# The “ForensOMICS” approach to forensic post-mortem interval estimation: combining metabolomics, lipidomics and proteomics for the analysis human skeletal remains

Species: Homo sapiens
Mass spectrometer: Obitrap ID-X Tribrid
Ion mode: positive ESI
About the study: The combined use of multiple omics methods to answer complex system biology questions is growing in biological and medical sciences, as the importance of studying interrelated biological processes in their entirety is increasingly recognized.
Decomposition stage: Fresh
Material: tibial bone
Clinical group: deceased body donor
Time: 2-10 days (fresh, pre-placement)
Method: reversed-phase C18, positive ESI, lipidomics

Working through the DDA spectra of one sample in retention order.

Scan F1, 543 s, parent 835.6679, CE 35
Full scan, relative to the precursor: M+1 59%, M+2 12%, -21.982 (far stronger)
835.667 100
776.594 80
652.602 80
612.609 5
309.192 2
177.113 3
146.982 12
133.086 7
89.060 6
[M+Na]+ of SM 42:2;O2, C47H93N2O6P. Confidence 0.93.
Fragment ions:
  146.982 = C2H5NaO4P+
  612.609 = C42H78NO+
  776.594 = C44H84NNaO6P+ (C3H9N lost)
  835.667 = C47H93N2NaO6P+ (precursor)

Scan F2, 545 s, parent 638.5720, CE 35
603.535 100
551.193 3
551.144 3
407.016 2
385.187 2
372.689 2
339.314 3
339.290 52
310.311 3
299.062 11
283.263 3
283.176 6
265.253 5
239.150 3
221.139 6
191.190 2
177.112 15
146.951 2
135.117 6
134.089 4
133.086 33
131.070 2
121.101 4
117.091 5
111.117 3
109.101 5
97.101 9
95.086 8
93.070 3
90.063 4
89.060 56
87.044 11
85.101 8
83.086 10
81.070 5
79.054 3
C39H76NO5+; most likely C39H72O5 as [M+NH4]+. No structure assigned. Confidence 0.98.
Fragment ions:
  81.070 = C6H9+
  83.086 = C6H11+
  85.101 = C6H13+
  87.044 = C4H7O2+
  95.086 = C7H11+
  97.101 = C7H13+
  109.101 = C8H13+
  117.091 = C6H13O2+
  135.117 = C10H15+
  265.253 = C18H33O+
  339.290 = C21H39O3+
  603.535 = C39H71O4+ (H2O + NH3 lost)

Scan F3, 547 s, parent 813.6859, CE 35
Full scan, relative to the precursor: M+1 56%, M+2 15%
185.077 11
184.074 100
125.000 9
[M+H]+ of SM 42:2;O2, C47H93N2O6P (rule-based lipid annotation).
Fragment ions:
  125.000 = C2H6O4P+
  184.074 = C5H15NO4P+

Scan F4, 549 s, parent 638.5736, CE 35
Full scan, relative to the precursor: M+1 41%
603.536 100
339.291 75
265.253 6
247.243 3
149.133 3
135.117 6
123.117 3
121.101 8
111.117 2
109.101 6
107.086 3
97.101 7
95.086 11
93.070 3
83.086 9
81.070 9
Head-group and chain ions give diacylglycerol: DG 18:1_18:1, C39H72O5, [M+NH4]+.
Fragment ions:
  81.070 = C6H9+
  83.086 = C6H11+
  95.086 = C7H11+
  97.101 = C7H13+
  109.101 = C8H13+
  121.101 = C9H13+
  135.117 = C10H15+
  265.253 = C18H33O+
  339.291 = C21H39O3+
  603.536 = C39H71O4+ (H2O + NH3 lost)

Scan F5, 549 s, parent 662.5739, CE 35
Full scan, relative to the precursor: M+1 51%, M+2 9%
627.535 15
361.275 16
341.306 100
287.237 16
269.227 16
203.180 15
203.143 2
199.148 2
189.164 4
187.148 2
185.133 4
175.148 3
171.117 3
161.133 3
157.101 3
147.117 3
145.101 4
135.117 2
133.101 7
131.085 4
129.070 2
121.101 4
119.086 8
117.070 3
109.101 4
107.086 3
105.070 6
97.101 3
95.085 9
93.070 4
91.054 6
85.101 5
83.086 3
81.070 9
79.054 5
Head-group and chain ions give diacylglycerol: DG 18:0_20:4, C41H72O5, [M+NH4]+.
Fragment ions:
  79.054 = C6H7+
  81.070 = C6H9+
  85.101 = C6H13+
  91.054 = C7H7+
  93.070 = C7H9+
  95.085 = C7H11+
  105.070 = C8H9+
  109.101 = C8H13+
  119.086 = C9H11+
  145.101 = C11H13+
  185.133 = C14H17+
  189.164 = C14H21+
  203.180 = C15H23+
  269.227 = C20H29+
  287.237 = C20H31O+
  341.306 = C21H41O3+
  361.275 = C23H37O3+
  627.535 = C41H71O4+ (H2O + NH3 lost)

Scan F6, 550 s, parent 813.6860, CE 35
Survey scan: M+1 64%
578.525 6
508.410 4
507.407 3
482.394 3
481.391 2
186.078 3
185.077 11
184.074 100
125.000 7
Fragments are those of a sphingomyelin. Mass fits SM 42:2;O2, C47H93N2O6P, as [M+H]+.
Fragment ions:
  125.000 = C2H6O4P+
  184.074 = C5H15NO4P+

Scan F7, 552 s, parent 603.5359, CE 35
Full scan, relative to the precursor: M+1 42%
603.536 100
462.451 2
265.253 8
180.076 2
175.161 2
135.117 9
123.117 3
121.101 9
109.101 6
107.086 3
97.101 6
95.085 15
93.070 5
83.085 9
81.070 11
Ion formula C39H71O4+; adduct and structure open. Class: Glycerolipids. Confidence 1.00.
Fragment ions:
  81.070 = C6H9+
  83.085 = C6H11+
  93.070 = C7H9+
  95.085 = C7H11+
  97.101 = C7H13+
  107.086 = C8H11+
  109.101 = C8H13+
  121.101 = C9H13+
  123.117 = C9H15+
  135.117 = C10H15+
  265.253 = C18H33O+
  603.536 = C39H71O4+ (precursor)

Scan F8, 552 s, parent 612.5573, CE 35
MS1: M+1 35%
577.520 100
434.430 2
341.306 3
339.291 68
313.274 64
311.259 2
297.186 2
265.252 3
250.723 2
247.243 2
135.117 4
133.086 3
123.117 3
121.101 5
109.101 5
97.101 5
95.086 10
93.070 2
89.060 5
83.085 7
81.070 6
Fragments are those of a diacylglycerol. Mass fits DG 16:0_18:1, C37H70O5, as [M+NH4]+.
Fragment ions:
  81.070 = C6H9+
  83.085 = C6H11+
  95.086 = C7H11+
  97.101 = C7H13+
  109.101 = C8H13+
  121.101 = C9H13+
  135.117 = C10H15+
  313.274 = C19H37O3+
  339.291 = C21H39O3+
  577.520 = C37H69O4+ (H2O + NH3 lost)

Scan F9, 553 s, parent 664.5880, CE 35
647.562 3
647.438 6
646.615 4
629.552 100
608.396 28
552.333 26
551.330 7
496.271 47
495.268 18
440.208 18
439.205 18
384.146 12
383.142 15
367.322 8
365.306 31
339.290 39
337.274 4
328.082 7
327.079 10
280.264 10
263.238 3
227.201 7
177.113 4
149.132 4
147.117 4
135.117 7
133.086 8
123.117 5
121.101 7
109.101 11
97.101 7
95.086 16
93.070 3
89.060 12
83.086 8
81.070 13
C41H78NO5+; most likely C41H74O5 as [M+NH4]+. No structure assigned. Confidence 0.93.
Fragment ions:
  81.070 = C6H9+
  83.086 = C6H11+
  95.086 = C7H11+
  97.101 = C7H13+
  109.101 = C8H13+
  121.101 = C9H13+
  123.117 = C9H15+
  135.117 = C10H15+
  147.117 = C11H15+
  149.132 = C11H17+
  227.201 = C14H27O2+
  280.264 = C18H34NO+
  337.274 = C21H37O3+
  339.290 = C21H39O3+
  365.306 = C23H41O3+
  367.322 = C23H43O3+
  629.552 = C41H73O4+ (H2O + NH3 lost)

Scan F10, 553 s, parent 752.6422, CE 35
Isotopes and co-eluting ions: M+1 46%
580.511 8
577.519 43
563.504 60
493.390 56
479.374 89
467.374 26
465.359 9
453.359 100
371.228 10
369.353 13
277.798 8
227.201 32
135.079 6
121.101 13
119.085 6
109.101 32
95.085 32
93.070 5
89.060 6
Ion formula C45H86NO7+; adduct and structure open. Confidence 0.92.
Fragment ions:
  93.070 = C7H9+
  95.085 = C7H11+
  109.101 = C8H13+
  119.085 = C9H11+
  121.101 = C9H13+
  227.201 = C14H27O2+
  369.353 = C27H45+
  453.359 = C27H49O5+
  465.359 = C28H49O5+
  467.374 = C28H51O5+
  479.374 = C29H51O5+
  493.390 = C30H53O5+
  563.504 = C36H67O4+
  577.519 = C37H69O4+

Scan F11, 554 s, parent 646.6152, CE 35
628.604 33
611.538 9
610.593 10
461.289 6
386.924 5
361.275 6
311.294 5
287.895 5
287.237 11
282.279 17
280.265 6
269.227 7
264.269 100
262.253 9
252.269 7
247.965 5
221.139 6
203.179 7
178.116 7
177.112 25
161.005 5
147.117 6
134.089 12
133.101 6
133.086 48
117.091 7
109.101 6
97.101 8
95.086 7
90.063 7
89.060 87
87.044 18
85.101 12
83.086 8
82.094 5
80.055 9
Level 3: Cer 18:1;O2/24:2 | C42H79NO3 | [M+H]+.
Fragment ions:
  83.086 = C6H11+
  85.101 = C6H13+
  87.044 = C4H7O2+
  95.086 = C7H11+
  97.101 = C7H13+
  109.101 = C8H13+
  117.091 = C6H13O2+
  147.117 = C11H15+
  203.179 = C15H23+
  252.269 = C17H34N+
  262.253 = C18H32N+
  264.269 = C18H34N+
  269.227 = C20H29+
  280.265 = C18H34NO+
  282.279 = C18H36NO+
  287.237 = C20H31O+
  311.294 = C20H39O2+
  610.593 = C42H76NO+ (2 H2O lost)
  628.604 = C42H78NO2+ (H2O lost)

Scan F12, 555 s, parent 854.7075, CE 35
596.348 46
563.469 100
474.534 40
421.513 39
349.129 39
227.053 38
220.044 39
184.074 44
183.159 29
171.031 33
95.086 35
No confident match or formula.

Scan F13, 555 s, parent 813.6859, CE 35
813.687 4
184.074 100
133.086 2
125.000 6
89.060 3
C47H94N2O6P+; most likely C47H93N2O6P as [M+H]+. No structure assigned. Confidence 0.95.
Fragment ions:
  125.000 = C2H6O4P+
  184.074 = C5H15NO4P+
  813.687 = C47H94N2O6P+ (precursor)

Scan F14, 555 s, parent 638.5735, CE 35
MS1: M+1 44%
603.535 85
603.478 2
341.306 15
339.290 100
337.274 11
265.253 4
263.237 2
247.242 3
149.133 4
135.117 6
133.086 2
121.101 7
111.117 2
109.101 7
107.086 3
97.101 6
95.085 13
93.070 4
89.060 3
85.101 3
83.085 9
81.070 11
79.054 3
diacylglycerol; DG 18:1_18:1; C39H72O5; [M+NH4]+. Chain lengths come from the fragments; sn-positions and double-bond positions are open.
Fragment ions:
  81.070 = C6H9+
  83.085 = C6H11+
  95.085 = C7H11+
  97.101 = C7H13+
  109.101 = C8H13+
  121.101 = C9H13+
  135.117 = C10H15+
  337.274 = C21H37O3+
  339.290 = C21H39O3+
  341.306 = C21H41O3+
  603.535 = C39H71O4+ (H2O + NH3 lost)

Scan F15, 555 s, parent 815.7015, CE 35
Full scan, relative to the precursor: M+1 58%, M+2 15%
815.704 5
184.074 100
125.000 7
C47H96N2O6P+; most likely C47H95N2O6P as [M+H]+. No structure assigned. Confidence 0.90.
Fragment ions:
  125.000 = C2H6O4P+
  184.074 = C5H15NO4P+
  815.704 = C47H96N2O6P+ (precursor)

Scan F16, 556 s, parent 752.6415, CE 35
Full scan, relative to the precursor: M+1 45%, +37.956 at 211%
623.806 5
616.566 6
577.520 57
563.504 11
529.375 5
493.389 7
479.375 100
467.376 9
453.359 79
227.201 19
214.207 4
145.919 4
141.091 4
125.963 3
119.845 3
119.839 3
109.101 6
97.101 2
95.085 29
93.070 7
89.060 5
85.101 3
Ion formula C45H86NO7+; adduct and structure open. Class: Glycerolipids. Confidence 0.98.
Fragment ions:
  93.070 = C7H9+
  95.085 = C7H11+
  109.101 = C8H13+
  227.201 = C14H27O2+
  453.359 = C27H49O5+
  479.375 = C29H51O5+
  493.389 = C30H53O5+
  563.504 = C36H67O4+
  577.520 = C37H69O4+
  616.566 = C40H74NO3+

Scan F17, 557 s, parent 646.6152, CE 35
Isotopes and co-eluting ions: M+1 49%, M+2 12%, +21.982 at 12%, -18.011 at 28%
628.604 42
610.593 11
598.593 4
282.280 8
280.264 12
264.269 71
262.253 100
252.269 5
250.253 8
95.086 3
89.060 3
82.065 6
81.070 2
Lipid: Cer 42:3;O2 (C42H79NO3, [M+H]+).
Fragment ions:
  82.065 = C5H8N+
  250.253 = C17H32N+
  252.269 = C17H34N+
  262.253 = C18H32N+
  264.269 = C18H34N+
  280.264 = C18H34NO+
  282.280 = C18H36NO+
  610.593 = C42H76NO+ (2 H2O lost)
  628.604 = C42H78NO2+ (H2O lost)

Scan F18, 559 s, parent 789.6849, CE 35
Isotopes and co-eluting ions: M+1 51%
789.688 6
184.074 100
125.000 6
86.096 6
C45H94N2O6P+; most likely C45H93N2O6P as [M+H]+. No structure assigned. Confidence 0.97.
Fragment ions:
  86.096 = C5H12N+
  125.000 = C2H6O4P+
  184.074 = C5H15NO4P+
  789.688 = C45H94N2O6P+ (precursor)
